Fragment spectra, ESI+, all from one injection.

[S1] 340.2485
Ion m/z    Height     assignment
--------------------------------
85.0284    1000       C4H5O2+
340.2481   478        precursor
95.0855    133        C7H11+
81.0700    102        C6H9+
281.1743   63         C16H25O4+ (loss of C3H9N)
179.1429   58         C12H19O+
161.1320   47         C12H17+
144.1016   39
294.2119   36
109.0648   32
137.1320   28
197.1535   26
119.0857   25
109.1010   24
107.0850   24
121.1011   21
170.0892   20
Interpretation: [M+H]+ of CAR 12:2, C19H33NO4 (rule-based lipid annotation). Retention 4.5 min.

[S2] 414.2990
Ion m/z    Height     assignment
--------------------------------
414.2999   1000       precursor
321.2573   502        C24H33+ (loss of C2H7NO3)
339.2680   475        C24H35O+ (loss of C2H5NO2)
76.0395    369        C2H6NO2+
201.1635   299        C15H21+
215.1792   291        C16H23+
107.0854   245        C8H11+
158.0810   234        C7H12NO3+
147.1165   198        C11H15+
135.1164   190        C10H15+
149.1323   186        C11H17+
95.0852    166        C7H11+
81.0699    166        C6H9+
159.1167   161        C12H15+
121.1011   151        C9H13+
119.0853   150        C9H11+
133.1011   147        C10H13+
173.1325   144        C13H17+
109.1012   139        C8H13+
93.0698    135        C7H9+
105.0696   132        C8H9+
161.1325   124        C12H17+
243.1740   120        C17H23O+
243.2107   116        C18H27+
175.1479   109        C13H19+
169.0856   109        C9H13O3+
145.1009   108        C11H13+
177.1270   103        C12H17O+
213.1638   99         C16H21+
187.1474   97         C14H19+
229.1948   93         C17H25+
229.1588   91         C16H21O+
211.1473   91         C16H19+
225.1640   90         C17H21+
199.1478   89         C15H19+
227.1792   82         C17H23+
Interpretation: Ion formula C26H40NO3+; adduct and structure open. Class: Steroids and steroid derivatives. Estimated probability 1.00. Retention 4.5 min.

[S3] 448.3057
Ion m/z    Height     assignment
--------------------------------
309.2571   1000       C23H33+
145.1009   481        C11H13+
355.2626   478        C24H35O2+ (loss of C2H7NO3)
448.3050   292        precursor
337.2520   277        C24H33O+
430.2948   191        C26H40NO4+ (loss of H2O)
149.1323   182        C11H17+
199.1477   129        C15H19+
373.2732   125        C24H37O3+ (loss of C2H5NO2)
215.1791   118        C16H23+
319.2415   118        C24H31+
213.1635   110        C16H21+
201.1634   109        C15H21+
147.1165   91         C11H15+
412.2837   84         C26H38NO3+ (loss of 2 H2O)
227.1785   76         C17H23+
159.1166   76         C12H15+
161.1322   75         C12H17+
107.0853   71         C8H11+
109.1010   66         C8H13+
245.1539   65         C16H21O2+
227.1437   57         C16H19O+
81.0699    55         C6H9+
121.1009   54         C9H13+
95.0854    53         C7H11+
119.0854   52         C9H11+
185.1322   50         C14H17+
255.1734   49         C18H23O+
105.0697   49         C8H9+
133.1009   49         C10H13+
241.1945   48         C18H25+
209.1320   48         C16H17+
93.0698    43         C7H9+
163.1479   42         C12H19+
187.1478   41         C14H19+
225.1634   37
Interpretation: Ion formula C26H42NO5+; adduct and structure open. Class: Steroids and steroid derivatives. Estimated probability 1.00. Retention 4.5 min.

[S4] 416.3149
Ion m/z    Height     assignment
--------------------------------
76.0395    1000       C2H6NO2+
323.2731   616        C24H35+ (loss of C2H7NO3)
341.2833   449        C24H37O+ (loss of C2H5NO2)
416.3151   432        precursor
107.0856   354        C8H11+
81.0699    338        C6H9+
85.0647    302        C5H9O+
213.1638   232        C16H21+
133.1009   210        C10H13+
161.1322   205        C12H17+
105.0698   199        C8H9+
95.0854    187        C7H11+
109.1009   185        C8H13+
135.1168   179        C10H15+
119.0854   156        C9H11+
121.1011   152        C9H13+
93.0698    152        C7H9+
201.1638   149        C15H21+
215.1797   134        C16H23+
147.1170   122        C11H15+
125.0960   121
131.0850   117        C10H11+
187.1479   116        C14H19+
99.0438    116        C5H7O2+
159.1167   115        C12H15+
229.1940   114        C17H25+
149.1325   114        C11H17+
227.1792   113        C17H23+
145.1015   112        C11H13+
97.0646    110        C6H9O+
241.1949   106        C18H25+
95.0490    94         C6H7O+
189.1640   82         C14H21+
123.0801   81         C8H11O+
175.1487   77         C13H19+
97.1009    76         C7H13+
Interpretation: Ion formula C26H42NO3+; adduct and structure open. Class: Steroids and steroid derivatives. Estimated probability 1.00. Retention 4.6 min.

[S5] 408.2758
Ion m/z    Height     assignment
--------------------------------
85.0284    1000       C4H5O2+
408.2761   419        precursor
145.0493   111        C6H9O4+
144.1019   69         C7H14NO2+
114.0660   67
93.0699    26
79.0543    25
204.1233   22
105.0697   20
Interpretation: Level 3: CAR 16:4;O | C23H37NO5 | [M+H]+. Retention 4.6 min.

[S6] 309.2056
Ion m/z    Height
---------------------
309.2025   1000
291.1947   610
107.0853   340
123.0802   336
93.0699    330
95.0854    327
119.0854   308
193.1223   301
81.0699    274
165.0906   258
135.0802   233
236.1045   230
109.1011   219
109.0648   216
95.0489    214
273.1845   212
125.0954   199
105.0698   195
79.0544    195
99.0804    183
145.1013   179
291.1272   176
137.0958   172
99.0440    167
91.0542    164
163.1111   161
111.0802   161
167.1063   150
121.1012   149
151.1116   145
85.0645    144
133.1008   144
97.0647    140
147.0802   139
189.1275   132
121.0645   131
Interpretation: No confident match or formula. Retention 4.6 min.

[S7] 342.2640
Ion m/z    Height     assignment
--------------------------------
85.0284    1000       C4H5O2+
342.2635   287        precursor
283.1899   120        C16H27O4+ (loss of C3H9N)
181.1586   39
199.1688   39
157.0492   32
144.1016   31
97.1009    28
83.0855    24
Interpretation: [M+H]+ of CAR 12:1, C19H35NO4 (rule-based lipid annotation). Retention 4.7 min.

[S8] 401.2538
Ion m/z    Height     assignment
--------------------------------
83.0855    1000       C6H11+
111.0803   642        C7H11O+
97.1011    490        C7H13+
157.0858   447        C8H13O3+
125.0959   411
139.0751   396        C8H11O2+
401.2531   337        precursor
79.0543    298        C6H7+
203.1273   284        C10H19O4+
107.0854   230        C8H11+
93.0698    179        C7H9+
95.0853    156        C7H11+
175.0963   139        C8H15O4+
81.0699    119        C6H9+
121.0646   106        C8H9O+
129.0909   98         C7H13O2+
157.1217   91         C9H17O2+
199.1319   62         C11H19O3+
217.1428   59         C11H21O4+
273.1669   56
91.0541    54         C7H7+
135.0806   53
153.0910   50         C9H13O2+
97.0647    50         C6H9O+
95.0490    45         C6H7O+
83.0491    44         C5H7O+
109.1013   41         C8H13+
143.1065   36
185.1169   35
189.1118   33
105.0697   27
259.1541   27
147.1167   24
171.1015   22
139.1116   21
Interpretation: Level 4: C21H37O7+. Retention 4.8 min.

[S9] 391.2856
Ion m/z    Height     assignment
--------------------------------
309.2574   1000       C23H33+ (loss of CH6O4)
145.1011   536        C11H13+
355.2627   493        C24H35O2+ (loss of 2 H2O)
337.2522   241        C24H33O+ (loss of 3 H2O)
149.1324   201        C11H17+
373.2737   185        C24H37O3+ (loss of H2O)
199.1479   152        C15H19+
215.1794   132        C16H23+
213.1635   127        C16H21+
201.1634   110        C15H21+
147.1168   107        C11H15+
107.0854   105        C8H11+
319.2413   96         C24H31+ (loss of H8O4)
95.0854    87         C7H11+
133.1008   83         C10H13+
227.1791   80         C17H23+
109.1012   78         C8H13+
161.1325   73         C12H17+
159.1167   69         C12H15+
81.0699    68         C6H9+
245.1536   68         C16H21O2+
119.0853   64         C9H11+
105.0697   63         C8H9+
149.0234   62
121.1011   62         C9H13+
227.1439   55
131.0853   50         C10H11+
93.0697    47         C7H9+
187.1481   46         C14H19+
163.1481   45         C12H19+
185.1319   42         C14H17+
173.1321   42         C13H17+
255.1738   41
135.1170   41         C10H15+
209.1328   38
157.1011   36         C12H13+
Interpretation: C24H38O4, seen as [M+H]+. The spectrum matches 12-Ketolithocholic acid, CC(CCC(=O)O)C1CCC2C3CCC4CC(O)CCC4(C)C3CC(=O)C12C (MSI level 2). Compound class: Lipids and lipid-like molecules > Steroids and steroid derivatives. Retention 5.1 min.

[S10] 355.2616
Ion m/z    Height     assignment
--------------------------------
309.2574   1000       C23H33+ (loss of CH2O2)
145.1010   611        C11H13+
355.2629   504        precursor
149.1323   248        C11H17+
81.0700    145        C6H9+
95.0854    131        C7H11+
199.1477   128        C15H19+
337.2523   118        C24H33O+ (loss of H2O)
109.1011   96         C8H13+
107.0855   96         C8H11+
213.1640   96         C16H21+
147.1166   86         C11H15+
121.1010   79         C9H13+
93.0698    70         C7H9+
201.1635   69         C15H21+
159.1166   68         C12H15+
245.1537   65         C16H21O2+
83.0856    64         C6H11+
215.1792   59         C16H23+
119.0856   59         C9H11+
161.1324   59         C12H17+
105.0697   54         C8H9+
227.1788   52         C17H23+
97.1011    52         C7H13+
259.1685   50         C17H23O2+ (loss of C7H12)
133.1011   50         C10H13+
123.0807   48         C8H11O+
79.0543    47         C6H7+
125.0959   46
163.1475   43         C12H19+
139.0747   39
131.0855   37
227.1429   34
135.1167   31
173.1322   31
91.0541    30
Interpretation: Ion formula C24H35O2+; adduct and structure open. Class: Steroids and steroid derivatives. Possibly formed in the source. Estimated probability 1.00. Retention 5.1 min.

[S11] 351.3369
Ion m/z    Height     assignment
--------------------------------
306.2787   1000       C20H36NO+ (loss of C2H7N)
334.3102   274        C22H40NO+ (loss of NH3)
351.3363   224        precursor
81.0700    48         C6H9+
95.0854    45         C7H11+
107.0854   45         C8H11+
277.2165   44
93.0699    41         C7H9+
151.1115   41         C10H15O+
133.1011   34
95.0490    32
79.0544    30
109.1012   29
147.1170   26
105.0699   25
121.1010   24
98.0600    24
125.0958   23
91.0542    21
135.1165   20
119.0855   20
Interpretation: C22H43N2O+; most likely C22H42N2O as [M+H]+. No structure assigned. Estimated probability 0.84. Retention 5.8 min.
Candidates for C22H42N2O [M+H]+, with the chance of each: N-[2-(dimethylamino)ethyl]octadeca-9,12-dienamide, CCCCCC=CCC=CCCCCCCCC(=O)NCCN(C)C: 28% | none of these: 72%

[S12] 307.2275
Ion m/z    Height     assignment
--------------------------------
151.1116   1000       C10H15O+
81.0700    429        C6H9+
95.0854    425        C7H11+
163.1115   360        C11H15O+
261.1844   349
95.0491    325        C6H7O+
307.2261   259        precursor
93.0698    200        C7H9+
99.0802    189        C6H11O+
109.1011   188        C8H13+
119.0855   177        C9H11+
145.1012   173        C11H13+
123.0801   172        C8H11O+
121.1008   172        C9H13+
107.0854   160        C8H11+
135.0796   143
147.0798   135        C10H11O+
79.0544    129        C6H7+
149.0960   121        C10H13O+
105.0697   120        C8H9+
133.1010   113        C10H13+
135.1167   110        C10H15+
91.0542    109        C7H7+
97.0645    102        C6H9O+
159.1165   92         C12H15+
233.1902   92
177.1273   87         C12H17O+
165.1268   87         C11H17O+
147.1166   85         C11H15+
123.1163   82         C9H15+
243.1743   71
215.1792   70
83.0856    68         C6H11+
97.1011    66         C7H13+
141.0907   64         C8H13O2+
107.0488   63
Interpretation: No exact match. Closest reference: FA 18:3;O ([M+H-H2O]+ 277.2162), shifted by +30.0106 (+CH2O). That gives C19H31O3+. Treat the relationship as a lead only. Retention 6.8 min.

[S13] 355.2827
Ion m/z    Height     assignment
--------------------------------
355.2812   1000       precursor
95.0855    312        C7H11+
81.0699    290        C6H9+
109.1011   189        C8H13+
83.0856    187        C6H11+
97.1011    185        C7H13+
121.1011   161        C9H13+
133.1010   111        C10H13+
291.2683   111
135.1165   100        C10H15+
107.0853   100        C8H11+
147.1165   96         C11H15+
245.2263   90         C18H29+
111.1167   82         C8H15+
123.1165   80         C9H15+
93.0697    79         C7H9+
119.0853   75         C9H11+
273.2571   73
161.1322   72         C12H17+
97.0647    68         C6H9O+
91.0540    67         C7H7+
163.1480   66         C12H19+
79.0543    63         C6H7+
263.2371   62         C18H31O+ (loss of C3H8O3)
105.0699   52         C8H9+
175.1479   50         C13H19+
177.1643   50         C13H21+
149.1322   42         C11H17+
137.0961   39
85.1013    38         C6H13+
137.1324   37         C10H17+
139.1113   34         C9H15O+
189.1643   33         C14H21+
337.2723   31         C21H37O3+ (loss of H2O)
111.0800   31         C7H11O+
261.2180   27
Interpretation: Tentative: MG 18:2 (C21H38O4, [M+H]+). Class: monoacylglycerol. Retention 6.8 min.

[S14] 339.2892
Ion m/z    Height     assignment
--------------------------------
339.2897   1000       precursor
95.0854    563        C7H11+
81.0698    494        C6H9+
83.0855    454        C6H11+
121.1011   332        C9H13+
97.1010    319        C7H13+
109.1010   302        C8H13+
135.1164   263        C10H15+
93.0700    233        C7H9+
107.0853   193        C8H11+
321.2790   184        C21H37O2+ (loss of H2O)
85.1011    140        C6H13+
149.1324   129        C11H17+
133.1010   123        C10H13+
79.0543    117        C6H7+
111.1167   115        C8H15+
293.2846   92         C20H37O+ (loss of CH2O2)
123.1170   91         C9H15+
303.2666   88         C21H35O+ (loss of 2 H2O)
265.2523   84         C18H33O+ (loss of C3H6O2)
123.0801   77         C8H11O+
125.0959   77
137.1325   72         C10H17+
247.2413   67         C18H31+ (loss of C3H8O3)
163.1480   66         C12H19+
97.0645    63         C6H9O+
131.0854   62         C10H11+
151.1110   60         C10H15O+
108.9131   58
111.0801   55         C7H11O+
293.2129   52
274.9385   51
195.1380   51         C12H19O2+
78.0174    51
275.1982   48
304.1916   48
Interpretation: Ion formula C21H39O3+; adduct and structure open. Class: Glycerolipids. Estimated probability 1.00. Retention 7.3 min.

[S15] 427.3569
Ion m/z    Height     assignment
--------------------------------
165.0907   1000       C10H13O2+
427.3569   160        precursor
205.1219   137        C13H17O2+
83.0855    95         C6H11+
191.1063   84         C12H15O2+
97.1012    76         C7H13+
163.1107   73         C11H15O+
177.0906   67         C11H13O2+
149.0957   67         C10H13O+
203.1058   60         C13H15O2+
81.0699    57         C6H9+
95.0853    52         C7H11+
109.1008   51         C8H13+
409.3439   32
137.0955   31
231.1380   30
219.1379   28
175.1111   28
93.0696    27
149.1321   23
111.1166   23
119.0852   23
217.1216   21
135.1160   21
Interpretation: Ion formula C29H47O2+; adduct and structure open. Class: Prenol lipids. Estimated probability 1.00. Retention 7.4 min.

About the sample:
Source given for the study: Homo sapiens
Instrument: Q Exactive
Sample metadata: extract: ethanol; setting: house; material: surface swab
Study: Homechem LCMS data
